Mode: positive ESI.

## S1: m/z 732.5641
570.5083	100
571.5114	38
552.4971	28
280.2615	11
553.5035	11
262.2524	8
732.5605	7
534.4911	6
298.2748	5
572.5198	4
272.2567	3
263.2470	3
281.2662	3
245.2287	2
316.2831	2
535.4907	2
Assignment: C40H78NO10+; most likely C40H77NO10 as [M+H]+. No structure assigned. Class: Sphingolipids. Estimated probability 0.99. Elutes at 11.3 min.
Assigned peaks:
262.2524: C18H32N+
280.2615: C18H34NO+
298.2748: C18H36NO2+
534.4911: C34H64NO3+ (C6H14O7 lost)
552.4971: C34H66NO4+ (C6H12O6 lost)
570.5083: C34H68NO5+ (C6H10O5 lost)
732.5605: C40H78NO10+ precursor

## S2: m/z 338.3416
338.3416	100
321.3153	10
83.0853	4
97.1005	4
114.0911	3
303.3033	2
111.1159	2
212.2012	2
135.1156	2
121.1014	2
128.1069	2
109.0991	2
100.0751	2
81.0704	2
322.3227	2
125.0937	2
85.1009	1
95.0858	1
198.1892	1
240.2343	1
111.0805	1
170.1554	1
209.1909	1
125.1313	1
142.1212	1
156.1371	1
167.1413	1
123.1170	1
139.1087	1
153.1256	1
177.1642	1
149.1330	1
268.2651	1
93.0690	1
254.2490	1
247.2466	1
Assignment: C22H43NO, seen as [M+H]+: FA 22:1 amide. The chain is known only by its carbons and double bonds. Elutes at 11.3 min.
Assigned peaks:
81.0704: C6H9+
83.0853: C6H11+
85.1009: C6H13+
93.0690: C7H9+
95.0858: C7H11+
97.1005: C7H13+
100.0751: C5H10NO+
111.0805: C7H11O+
111.1159: C8H15+
114.0911: C6H12NO+
121.1014: C9H13+
123.1170: C9H15+
125.1313: C9H17+
128.1069: C7H14NO+
135.1156: C10H15+
142.1212: C8H16NO+ (C14H28 lost)
149.1330: C11H17+ (C11H27NO lost)
153.1256: C10H17O+ (C12H27N lost)
156.1371: C9H18NO+ (C13H26 lost)
177.1642: C13H21+ (C9H23NO lost)
212.2012: C13H26NO+ (C9H18 lost)
254.2490: C16H32NO+ (C6H12 lost)
303.3033: C22H39+ (H2O + NH3 lost)
321.3153: C22H41O+ (NH3 lost)
338.3416: C22H44NO+ precursor

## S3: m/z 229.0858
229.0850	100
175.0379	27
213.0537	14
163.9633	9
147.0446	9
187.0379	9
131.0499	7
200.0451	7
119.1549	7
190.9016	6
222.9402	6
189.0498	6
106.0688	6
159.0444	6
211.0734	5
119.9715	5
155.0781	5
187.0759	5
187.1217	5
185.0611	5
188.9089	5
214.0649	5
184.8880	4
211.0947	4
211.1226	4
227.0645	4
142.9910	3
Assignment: Ion formula C14H13O3+; adduct and structure open. Estimated probability 1.00. Elutes at 11.5 min.
Structure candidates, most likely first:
Marmesin, CC(C)(O)C1Cc2cc3ccc(=O)oc3cc2O1 as [M+H-H2O]+ 25%
Aegelinol, CC1(C)Oc2cc3oc(=O)ccc3cc2CC1O as [M+H-H2O]+ 6%
2,2-dimethylpyrano[3,2-h]chromen-9-one, CC1(C)C=Cc2ccc3ccc(=O)oc3c2O1 as [M+H]+ 6%
angenomalin, C=C(C)C1Cc2c(ccc3ccc(=O)oc23)O1 as [M+H]+ 3%
none of these 60%
Assigned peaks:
131.0499: C9H7O+ (C5H6O2 lost)
147.0446: C9H7O2+ (C5H6O lost)
159.0444: C10H7O2+ (C4H6O lost)
175.0379: C10H7O3+ (C4H6 lost)
187.0379: C11H7O3+ (C3H6 lost)
187.0759: C12H11O2+ (C2H2O lost)
211.0734: C14H11O2+ (H2O lost)
213.0537: C13H9O3+ (CH4 lost)
229.0850: C14H13O3+ precursor

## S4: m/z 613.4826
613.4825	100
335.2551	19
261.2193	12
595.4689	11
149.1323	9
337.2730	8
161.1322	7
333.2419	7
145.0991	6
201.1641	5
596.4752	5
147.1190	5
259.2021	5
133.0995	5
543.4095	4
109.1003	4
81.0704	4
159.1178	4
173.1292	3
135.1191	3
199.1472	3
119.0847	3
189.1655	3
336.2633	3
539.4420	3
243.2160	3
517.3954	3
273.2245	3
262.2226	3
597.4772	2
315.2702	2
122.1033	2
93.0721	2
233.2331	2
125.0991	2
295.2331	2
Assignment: C39H65O5+; most likely C39H64O5 as [M+H]+. No structure assigned. Estimated probability 0.92. Elutes at 12.1 min.
Assigned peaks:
81.0704: C6H9+
109.1003: C8H13+
119.0847: C9H11+
133.0995: C10H13+
149.1323: C11H17+
161.1322: C12H17+
199.1472: C15H19+
201.1641: C15H21+
261.2193: C18H29O+
333.2419: C21H33O3+
335.2551: C21H35O3+
337.2730: C21H37O3+
539.4420: C36H59O3+ (C3H6O2 lost)
595.4689: C39H63O4+ (H2O lost)
613.4825: C39H65O5+ precursor

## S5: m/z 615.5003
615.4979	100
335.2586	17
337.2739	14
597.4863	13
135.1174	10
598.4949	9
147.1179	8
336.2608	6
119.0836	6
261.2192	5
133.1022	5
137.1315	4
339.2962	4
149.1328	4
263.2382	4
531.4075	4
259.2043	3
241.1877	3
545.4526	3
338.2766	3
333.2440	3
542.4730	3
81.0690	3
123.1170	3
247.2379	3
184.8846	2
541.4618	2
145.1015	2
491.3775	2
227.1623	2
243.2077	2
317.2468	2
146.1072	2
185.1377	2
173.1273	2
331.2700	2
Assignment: C39H67O5+; most likely C39H66O5 as [M+H]+. No structure assigned. Class: Glycerolipids. Estimated probability 0.92. Elutes at 12.5 min.
Assigned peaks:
81.0690: C6H9+
123.1170: C9H15+
135.1174: C10H15+
137.1315: C10H17+
145.1015: C11H13+
149.1328: C11H17+
227.1623: C13H23O3+
259.2043: C18H27O+
261.2192: C18H29O+
263.2382: C18H31O+
317.2468: C21H33O2+
333.2440: C21H33O3+
335.2586: C21H35O3+
337.2739: C21H37O3+
531.4075: C33H55O5+ (C6H12 lost)
541.4618: C36H61O3+ (C3H6O2 lost)
545.4526: C35H61O4+ (C4H6O lost)
597.4863: C39H65O4+ (H2O lost)
615.4979: C39H67O5+ precursor

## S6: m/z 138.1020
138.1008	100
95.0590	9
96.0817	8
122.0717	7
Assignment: C7H12N3+; most likely C7H11N3 as [M+H]+. No structure assigned. Estimated probability 0.95. Elutes at 13.5 min.
Structure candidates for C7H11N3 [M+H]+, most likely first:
N-(2,5-dimethylpyrazol-3-yl)ethanimine, CC=Nc1cc(C)nn1C 7%
N-(1,4-dimethylpyrazol-5-yl)ethanimine, CC=Nc1c(C)cnn1C 3%
none of these 90%
Assigned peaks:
95.0590: C5H7N2+ (C2H5N lost)
96.0817: C6H10N+ (CH2N2 lost)
122.0717: C6H8N3+ (CH4 lost)
138.1008: C7H12N3+ precursor

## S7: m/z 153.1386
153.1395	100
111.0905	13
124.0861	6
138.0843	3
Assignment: Ion formula C9H17N2+; adduct and structure open. Estimated probability 0.98. Elutes at 14.6 min.
Assigned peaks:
111.0905: C6H11N2+ (C3H6 lost)
153.1395: C9H17N2+ precursor

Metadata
Organism or sample type: Citrus sinensis
MS platform: maXis 4G
Preparation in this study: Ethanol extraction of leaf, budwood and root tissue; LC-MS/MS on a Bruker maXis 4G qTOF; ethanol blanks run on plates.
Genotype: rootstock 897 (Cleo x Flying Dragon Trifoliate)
Health: Survivor
Extract: ethanol
Setting: orchard grove
Disease rating: 2
Strain: Ruby Red scion
Material: Budwood
Title: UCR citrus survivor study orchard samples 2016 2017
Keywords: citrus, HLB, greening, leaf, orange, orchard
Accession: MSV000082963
